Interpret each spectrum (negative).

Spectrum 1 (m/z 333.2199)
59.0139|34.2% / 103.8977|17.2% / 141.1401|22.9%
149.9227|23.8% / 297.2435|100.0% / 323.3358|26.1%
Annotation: Composition C18H34ClO3-; not identified further. Confidence 0.98. Collision energy 27.5.
Annotated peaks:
  m/z 297.2435 C18H33O3- (HCl lost)
  m/z 59.0139 C2H3O2-
Possible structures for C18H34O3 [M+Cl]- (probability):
  FA 18:1+1O, CCCCCCCCC1OC1CCCCCCCC(=O)O: 0.30
  none of these: 0.70

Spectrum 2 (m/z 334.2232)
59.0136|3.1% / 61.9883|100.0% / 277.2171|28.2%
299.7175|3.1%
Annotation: Composition C16H32NO6-; not identified further. Confidence 0.92. Collision energy 27.5.

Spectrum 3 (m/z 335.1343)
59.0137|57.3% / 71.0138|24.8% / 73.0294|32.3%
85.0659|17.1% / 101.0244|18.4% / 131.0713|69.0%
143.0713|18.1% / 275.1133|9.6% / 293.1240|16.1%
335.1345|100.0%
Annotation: Composition C14H23O9-; not identified further. Confidence 1.00. Collision energy 27.5.
Annotated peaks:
  m/z 335.1345 precursor
  m/z 293.1240 C12H21O8- (C2H2O lost)
  m/z 275.1133 C12H19O7- (C2H4O2 lost)
  m/z 143.0713 C7H11O3-
  m/z 131.0713 C6H11O3-
  m/z 101.0244 C4H5O3-
  m/z 85.0659 C5H9O-
  m/z 73.0294 C3H5O2-
  m/z 71.0138 C3H3O2-
  m/z 59.0137 C2H3O2-

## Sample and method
Study organism: Bassia scoparia
MS platform: Q Exactive
Title: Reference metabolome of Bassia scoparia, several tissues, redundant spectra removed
